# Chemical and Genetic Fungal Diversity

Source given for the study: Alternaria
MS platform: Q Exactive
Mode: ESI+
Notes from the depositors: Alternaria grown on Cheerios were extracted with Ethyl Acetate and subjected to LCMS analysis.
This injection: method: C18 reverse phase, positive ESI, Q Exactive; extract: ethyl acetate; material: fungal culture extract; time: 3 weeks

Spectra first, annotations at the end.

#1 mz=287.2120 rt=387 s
67.054 (1, C5H7+), 81.070 (1, C6H9+), 120.081 (1, C8H10N+), 121.089 (1), 136.100 (1), 137.107 (12, C8H13N2+), 160.100 (1), 175.123 (1, C11H15N2+), 199.123 (1, C13H15N2+ loss of C5H12O), 201.102 (2, C12H13N2O+ loss of C6H14), 203.118 (6, C12H15N2O+ loss of C6H12), 216.126 (5, C13H16N2O+•), 230.178 (6, C15H22N2+•), 231.185 (2, C15H23N2+ loss of C3H4O), 243.186 (1, C16H23N2+ loss of C2H4O), 245.201 (1, C16H25N2+ loss of C2H2O), 259.217 (1, C17H27N2+ loss of CO), 269.201 (5, C18H25N2+ loss of H2O), 270.205 (1), 272.189 (5, C17H24N2O+•), 287.212 (100, precursor)
#2 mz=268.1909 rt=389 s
70.065 (100, C4H8N+), 71.069 (3), 81.070 (2), 86.060 (8, C4H8NO+), 88.076 (5, C4H10NO+), 96.044 (3), 97.101 (3), 114.055 (3), 125.096 (6, C8H13O+), 126.091 (20, C7H12NO+), 142.086 (7, C7H12NO2+), 206.154 (2), 250.180 (8, C15H24NO2+ loss of H2O), 268.191 (22, precursor)
#3 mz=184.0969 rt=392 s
70.065 (8, C4H8N+), 72.081 (2), 81.070 (4), 95.086 (2), 96.044 (15, C5H6NO+ loss of C4H8O2), 97.065 (3), 115.039 (4, C5H7O3+ loss of C4H7N), 121.065 (3), 121.101 (2), 124.076 (2), 125.060 (21, C7H9O2+ loss of C2H5NO), 138.091 (7, C8H12NO+ loss of CH2O2), 139.075 (29, C8H11O2+ loss of CH3NO), 142.050 (4), 142.086 (3), 157.086 (4), 166.086 (100, C9H12NO2+ loss of H2O), 167.070 (17, C9H11O3+ loss of NH3), 167.090 (7), 167.107 (2), 184.097 (89, precursor)
#4 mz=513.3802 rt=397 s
67.054 (7, C5H7+), 70.065 (10, C4H8N+), 81.070 (13, C6H9+), 95.049 (7, C6H7O+), 95.086 (11, C7H11+), 108.081 (17, C7H10N+), 109.101 (7, C8H13+), 110.097 (20, C7H12N+), 120.081 (7, C8H10N+), 134.097 (5, C9H12N+), 135.092 (5, C8H11N2+), 137.107 (60, C8H13N2+), 193.134 (39, C11H17N2O+), 205.134 (5, C12H17N2O+), 207.149 (7, C12H19N2O+), 275.118 (4, C18H15N2O+), 286.228 (4, C18H28N3+), 301.228 (23, C19H29N2O+), 302.228 (4), 314.223 (53, C19H28N3O+), 315.227 (6), 319.238 (13, C19H31N2O2+), 331.249 (17, C19H31N4O+), 357.228 (13, C20H29N4O2+), 387.275 (5, C22H35N4O2+), 495.370 (45, C30H47N4O2+ loss of H2O), 496.373 (8), 513.381 (100, precursor)
#5 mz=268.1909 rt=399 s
70.065 (100, C4H8N+), 71.069 (3), 81.070 (3), 86.060 (9, C4H8NO+), 88.076 (7, C4H10NO+), 95.086 (3), 96.044 (2), 97.101 (3), 107.086 (3), 114.055 (4), 125.096 (7, C8H13O+), 126.091 (20, C7H12NO+), 142.086 (9, C7H12NO2+), 145.101 (4, C11H13+), 173.096 (2), 175.112 (2), 206.154 (3), 250.180 (10, C15H24NO2+ loss of H2O), 251.180 (3), 268.191 (26, precursor)
#6 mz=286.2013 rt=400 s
62.060 (13, C2H8NO+), 67.054 (8, C5H7+), 70.065 (100, C4H8N+), 71.049 (10, C4H7O+), 81.070 (28, C6H9+), 86.060 (87, C4H8NO+), 95.086 (21, C7H11+), 97.101 (9, C7H13+), 104.071 (25, C4H10NO2+), 107.086 (10, C8H11+), 109.101 (12, C8H13+), 113.060 (27, C6H9O2+), 125.096 (9, C8H13O+), 126.091 (13, C7H12NO+), 130.050 (20, C5H8NO3+), 137.107 (20), 137.133 (13, C10H17+), 147.117 (10, C11H15+), 165.055 (10), 183.138 (8, C11H19O2+), 203.118 (9), 230.178 (10), 268.191 (38, C15H26NO3+ loss of H2O), 268.300 (25), 269.200 (11), 270.113 (29), 272.188 (9), 286.202 (38, precursor)
#7 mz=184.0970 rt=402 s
70.065 (8, C4H8N+), 72.081 (2), 81.070 (4), 83.086 (2), 93.070 (2), 96.044 (16, C5H6NO+ loss of C4H8O2), 97.065 (3), 111.081 (3), 115.039 (4, C5H7O3+ loss of C4H7N), 121.065 (3), 121.101 (3), 125.060 (22, C7H9O2+ loss of C2H5NO), 138.091 (7, C8H12NO+ loss of CH2O2), 139.075 (30, C8H11O2+ loss of CH3NO), 142.050 (4, C6H8NO3+ loss of C3H6), 142.086 (4), 143.086 (3), 157.086 (4), 166.086 (100, C9H12NO2+ loss of H2O), 167.070 (18, C9H11O3+ loss of NH3), 167.090 (6), 184.097 (91, precursor)
#8 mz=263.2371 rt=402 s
57.070 (9, C4H9+), 67.054 (24, C5H7+), 69.070 (12, C5H9+), 70.065 (10), 81.070 (48, C6H9+), 83.086 (10, C6H11+), 93.070 (13, C7H9+), 95.086 (50, C7H11+), 96.044 (14), 97.101 (9, C7H13+), 105.070 (7, C8H9+), 107.086 (11, C8H11+), 109.101 (36, C8H13+), 119.086 (12, C9H11+), 121.101 (19, C9H13+), 123.117 (19, C9H15+), 124.039 (7), 133.101 (17, C10H13+), 135.117 (12, C10H15+), 137.133 (9, C10H17+), 147.117 (15, C11H15+), 149.133 (14, C11H17+), 161.133 (13, C12H17+), 163.148 (11, C12H19+), 165.164 (10, C12H21+ loss of C6H10O), 175.148 (10, C13H19+ loss of C5H12O), 245.227 (54, C18H29+ loss of H2O), 263.237 (100, precursor)
#9 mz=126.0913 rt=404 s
55.018 (1), 55.055 (2, C4H7+ loss of C3H5NO), 57.034 (4, C3H5O+ loss of C4H7N), 67.054 (1), 70.065 (35, C4H8N+ loss of C3H4O), 71.069 (1), 72.081 (2, C4H10N+ loss of C3H2O), 81.034 (1), 81.070 (2, C6H9+ loss of CH3NO), 83.049 (1), 85.051 (1), 109.065 (1), 109.101 (1), 126.091 (100, precursor)
#10 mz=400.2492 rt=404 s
55.055 (20, C4H7+), 57.070 (44, C4H9+), 70.065 (68, C4H8N+), 81.070 (20, C6H9+), 83.086 (26, C6H11+), 84.044 (13, C4H6NO+), 93.070 (11, C7H9+), 95.086 (21, C7H11+), 97.029 (34, C5H5O2+), 101.096 (24, C6H13O+), 105.070 (24, C8H9+), 107.086 (21, C8H11+), 109.101 (14, C8H13+), 119.086 (12, C9H11+), 131.086 (11, C10H11+), 145.101 (31, C11H13+), 159.117 (15, C12H15+), 178.086 (15, C10H12NO2+), 188.055 (12), 196.097 (38, C10H14NO3+), 199.073 (61), 201.164 (100, C15H21+), 202.167 (11), 299.162 (23), 358.235 (40), 359.238 (18), 382.237 (21, C24H32NO3+ loss of H2O), 400.250 (37, precursor)
#11 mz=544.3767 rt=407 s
60.081 (5, C3H10N+), 86.096 (20, C5H12N+), 104.107 (12, C5H14NO+), 125.000 (8, C2H6O4P+), 184.073 (100, C5H15NO4P+), 185.077 (3), 544.377 (31, precursor)
#12 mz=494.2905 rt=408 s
70.065 (9, C4H8N+), 81.070 (9, C6H9+), 83.086 (7, C6H11+), 95.086 (12, C7H11+), 107.049 (100, C7H7O+), 109.101 (10, C8H13+), 119.086 (8, C9H11+), 121.101 (9, C9H13+), 123.117 (8, C9H15+), 133.101 (8, C10H13+), 149.060 (8, C9H9O2+), 161.133 (16, C12H17+), 177.089 (8), 191.070 (9, C11H11O3+), 241.195 (14, C18H25+), 243.211 (26, C18H27+), 251.180 (17, C19H23+), 267.175 (11, C19H23O+), 269.190 (51, C19H25O+), 275.118 (8), 287.201 (17, C19H27O2+), 334.217 (8, C23H28NO+), 440.259 (11, C30H34NO2+ loss of 3 H2O), 458.270 (23, C30H36NO3+ loss of 2 H2O), 459.253 (26, C30H35O4+ loss of H2O + NH3), 476.280 (65, C30H38NO4+ loss of H2O), 477.277 (16), 494.292 (26, precursor)
#13 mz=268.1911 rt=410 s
70.065 (100, C4H8N+), 71.069 (3), 81.070 (3), 86.060 (9, C4H8NO+), 88.076 (9, C4H10NO+), 95.086 (2), 96.044 (2), 97.101 (3), 107.086 (2), 114.055 (4, C5H8NO2+), 125.096 (7, C8H13O+), 126.091 (22, C7H12NO+), 142.086 (9, C7H12NO2+), 206.154 (4), 250.181 (10, C15H24NO2+ loss of H2O), 268.191 (31, precursor)
#14 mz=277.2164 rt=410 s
55.055 (8, C4H7+), 67.054 (16, C5H7+), 69.070 (16, C5H9+), 79.054 (19, C6H7+), 81.034 (10, C5H5O+), 81.070 (23, C6H9+), 83.086 (9, C6H11+), 91.054 (8, C7H7+), 93.070 (39, C7H9+), 95.049 (13, C6H7O+), 95.086 (14, C7H11+), 105.070 (13, C8H9+), 107.086 (25, C8H11+), 109.101 (8, C8H13+), 119.086 (8, C9H11+), 121.101 (14, C9H13+), 133.101 (11, C10H13+), 135.117 (15, C10H15+), 147.117 (14, C11H15+), 149.133 (15, C11H17+), 151.112 (16, C10H15O+), 161.132 (15, C12H17+), 163.148 (8, C12H19+), 171.117 (6), 175.148 (5, C13H19+), 241.195 (7, C18H25+ loss of 2 H2O), 259.206 (6, C18H27O+ loss of H2O), 277.216 (100, precursor)
#15 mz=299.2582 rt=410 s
55.055 (24, C4H7+), 57.070 (85, C4H9+), 62.060 (45), 67.054 (37, C5H7+), 69.070 (60, C5H9+), 71.086 (100, C5H11+), 81.070 (93, C6H9+), 83.086 (71, C6H11+), 85.101 (27, C6H13+), 93.070 (16, C7H9+), 95.086 (78, C7H11+), 97.101 (76, C7H13+), 107.086 (25, C8H11+), 109.101 (53, C8H13+), 111.117 (35, C8H15+), 121.101 (19, C9H13+), 123.117 (43, C9H15+), 133.101 (24, C10H13+), 137.133 (17, C10H17+), 141.127 (64, C9H17O+), 147.117 (18, C11H15+), 155.143 (38, C10H19O+), 161.133 (18, C12H17+), 245.226 (41, C18H29+ loss of 3 H2O), 253.253 (21, C17H33O+ loss of CH2O2), 263.237 (35, C18H31O+ loss of 2 H2O), 281.248 (21, C18H33O2+ loss of H2O), 299.258 (41, precursor)
#16 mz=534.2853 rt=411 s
70.065 (54, C4H8N+), 81.070 (44, C6H9+), 86.060 (21, C4H8NO+), 95.086 (59, C7H11+), 107.049 (43, C7H7O+), 107.086 (34, C8H11+), 109.101 (41, C8H13+), 119.086 (40, C9H11+), 121.101 (36, C9H13+), 123.117 (36, C9H15+), 133.101 (38, C10H13+), 135.117 (27, C10H15+), 137.133 (78, C10H17+), 147.117 (24, C11H15+), 149.133 (18, C11H17+), 159.117 (18, C12H15+), 161.133 (26, C12H17+), 173.133 (29, C13H17+), 187.148 (37, C14H19+), 232.061 (40, C12H10NO4+), 243.211 (88, C18H27+), 269.190 (100, C19H25O+), 270.194 (19), 287.173 (46), 289.189 (33), 299.201 (28, C20H27O2+), 516.272 (29), 534.285 (33, precursor)
#17 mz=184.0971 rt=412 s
70.065 (8, C4H8N+), 72.081 (2), 81.070 (3), 83.049 (2), 96.044 (15, C5H6NO+ loss of C4H8O2), 97.065 (3), 99.044 (2), 115.039 (4, C5H7O3+ loss of C4H7N), 121.065 (3), 121.101 (2), 124.076 (2), 125.060 (23, C7H9O2+ loss of C2H5NO), 138.091 (6, C8H12NO+ loss of CH2O2), 139.075 (30, C8H11O2+ loss of CH3NO), 142.050 (4), 142.086 (3), 157.086 (4, C8H13O3+ loss of HCN), 166.086 (100, C9H12NO2+ loss of H2O), 167.070 (18, C9H11O3+ loss of NH3), 167.090 (5), 184.097 (92, precursor)
#18 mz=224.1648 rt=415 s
55.055 (3), 67.054 (5, C5H7+), 81.070 (5, C6H9+), 84.081 (60, C5H10N+), 93.070 (3), 95.086 (31, C7H11+), 102.091 (100, C5H12NO+), 103.095 (2), 113.964 (3), 123.080 (32, C8H11O+), 139.075 (3), 141.959 (2), 159.969 (4), 167.070 (2), 181.086 (2), 182.985 (2), 183.138 (3), 184.097 (22), 206.154 (4), 224.164 (86, precursor)
#19 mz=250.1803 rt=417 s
55.055 (6, C4H7+), 67.054 (5, C5H7+), 68.050 (6, C4H6N+), 70.065 (87, C4H8N+), 79.054 (3), 81.070 (5, C6H9+), 94.029 (5, C5H4NO+), 96.044 (100, C5H6NO+), 97.048 (3), 97.101 (17, C7H13+), 107.086 (6, C8H11+), 125.096 (30, C8H13O+), 126.091 (2), 127.112 (2), 135.117 (2), 152.071 (4), 180.102 (5, C10H14NO2+ loss of C5H10), 181.122 (4, C11H17O2+ loss of C4H7N), 232.170 (6, C15H22NO+ loss of H2O), 250.180 (90, precursor)
#20 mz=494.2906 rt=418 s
95.086 (3), 107.049 (100, C7H7O+), 108.052 (4), 110.024 (3), 119.086 (6, C9H11+), 121.101 (3), 122.024 (4, C6H4NO2+), 123.117 (6, C9H15+), 128.034 (16, C5H6NO3+), 133.101 (4), 161.133 (29, C12H17+), 173.132 (4, C13H17+), 175.148 (5, C13H19+), 187.148 (4), 216.066 (18, C12H10NO3+), 217.050 (8, C12H9O4+), 234.076 (6, C12H12NO4+), 241.195 (8, C18H25+), 243.211 (28, C18H27+), 244.214 (3), 259.206 (4), 261.222 (4, C18H29O+), 269.190 (14, C19H25O+), 287.201 (3), 370.238 (3), 458.270 (3), 476.280 (4), 494.290 (44, precursor)
#21 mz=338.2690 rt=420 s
60.045 (13, C2H6NO+), 67.054 (17, C5H7+), 69.070 (5, C5H9+), 81.070 (23, C6H9+), 83.086 (3, C6H11+), 93.070 (3, C7H9+), 95.086 (22, C7H11+), 100.112 (12, C6H14N+), 107.086 (3, C8H11+), 109.101 (10, C8H13+), 112.112 (4, C7H14N+), 121.101 (3, C9H13+), 123.117 (8, C9H15+), 135.117 (4, C10H15+), 137.133 (4, C10H17+), 149.133 (3, C11H17+), 154.123 (3, C9H16NO+), 166.159 (6, C11H20N+), 173.133 (3, C13H17+), 177.128 (3, C12H17O+), 238.180 (14, C14H24NO2+), 261.222 (6, C18H29O+ loss of C2H7NO2), 278.248 (8, C18H32NO+ loss of C2H4O2), 279.231 (7), 296.259 (25, C18H34NO2+ loss of C2H2O), 297.262 (3), 320.259 (5, C20H34NO2+ loss of H2O), 338.269 (100, precursor)
#22 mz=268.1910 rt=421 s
70.065 (100, C4H8N+), 71.069 (3), 81.070 (3), 86.060 (9, C4H8NO+), 88.076 (8, C4H10NO+), 97.101 (3), 107.086 (2), 114.055 (4, C5H8NO2+), 125.096 (6, C8H13O+), 126.091 (20, C7H12NO+), 136.062 (2), 142.086 (9, C7H12NO2+), 206.154 (4), 228.232 (7), 250.180 (10, C15H24NO2+ loss of H2O), 268.191 (30, precursor)

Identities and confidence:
1 (287.2120): Ion formula C18H27N2O+; adduct and structure open. Estimated probability 0.95.
2 (268.1909): Ion formula C15H26NO3+; adduct and structure open. Estimated probability 1.00.
3 (184.0969): Ion C9H14NO3+, likely [M+H]+ of C9H13NO3; structure open.
Ranked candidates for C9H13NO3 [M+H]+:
  3-Aipta, CC(=O)C1=C(O)C(C(C)C)NC1=O 0.16
  other 0.84
4 (513.3802): Ion formula probably C30H49N4O3+. Estimated probability 0.82.
5 (268.1909): Ion formula C15H26NO3+; adduct and structure open. Estimated probability 1.00.
6 (286.2013): Ion formula C15H28NO4+; adduct and structure open. Estimated probability 1.00.
7 (184.0970): Ion C9H14NO3+, likely [M+H]+ of C9H13NO3; structure open. Estimated probability 0.80.
Ranked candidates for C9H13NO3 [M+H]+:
  3-Aipta, CC(=O)C1=C(O)C(C(C)C)NC1=O 0.16
  other 0.84
8 (263.2371): Formula only (level 4): ion C18H31O+; adduct uncertain.
9 (126.0913): Ion formula C7H12NO+; adduct and structure open. Estimated probability 0.99.
10 (400.2492): Ion C24H34NO4+, likely [M+H]+ of C24H33NO4; structure open. Estimated probability 0.90.
Ranked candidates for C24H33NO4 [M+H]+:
  Altersetin, CC=CC=CC1C=CC2CC(C)CCC2C1(C)C(O)=C1C(=O)NC(C(C)O)C1=O 0.30
  CC=CC=CC1C=CC2CC(C)CCC2C1(C)C(O)=C1C(=O)C(CO)N(C)C1=O 0.18
  other 0.52
11 (544.3767): Ion formula C29H55NO6P+; adduct and structure open. Estimated probability 0.97.
Ranked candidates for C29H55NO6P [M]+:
  CC1CC=CCCC=CCCCCCCCCCCCCC(OP(=O)(O)OCC[N+](C)(C)C)CC(=O)O1 0.11
  other 0.89
12 (494.2905): Ion formula C30H40NO5+; adduct and structure open. Estimated probability 1.00.
13 (268.1911): Ion formula C15H26NO3+; adduct and structure open.
Ranked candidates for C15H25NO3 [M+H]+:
  1-(2-hydroxypyrrolidin-1-yl)-2-methyldec-8-ene-1,3-dione, CC=CCCCCC(=O)C(C)C(=O)N1CCCC1O 0.08
  CC=CC(O)CCCC1OC2CCCN2C(=O)C1C 0.04
  other 0.88
14 (277.2164): Ion formula C18H29O2+; adduct and structure open. Estimated probability 1.00.
15 (299.2582): Ion formula C18H35O3+; adduct and structure open. Class: Fatty Acyls.
16 (534.2853): Ion formula C32H40NO6+; adduct and structure open. Estimated probability 0.94.
17 (184.0971): Ion formula C9H14NO3+; adduct and structure open. Estimated probability 1.00.
18 (224.1648): Ion formula C13H22NO2+; adduct and structure open.
19 (250.1803): Ion formula C15H24NO2+; adduct and structure open. Estimated probability 1.00.
20 (494.2906): Ion C30H40NO5+, likely [M+H]+ of C30H39NO5; structure open. Estimated probability 0.93.
Ranked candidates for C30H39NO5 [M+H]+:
  Pyrrospirone O, CC1CC(C)C2C3Oc4ccc(cc4)CC4(O)CC(=C(O)C5C(C)C6OC6(C)C(C35)C2(C)C1)C(=O)N4 0.35
  other 0.65
21 (338.2690): Ion formula C20H36NO3+; adduct and structure open.
22 (268.1910): Ion formula C15H26NO3+; adduct and structure open.
Ranked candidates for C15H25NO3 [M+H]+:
  1-(2-hydroxypyrrolidin-1-yl)-2-methyldec-8-ene-1,3-dione, CC=CCCCCC(=O)C(C)C(=O)N1CCCC1O 0.08
  CC=CC(O)CCCC1OC2CCCN2C(=O)C1C 0.04
  other 0.88
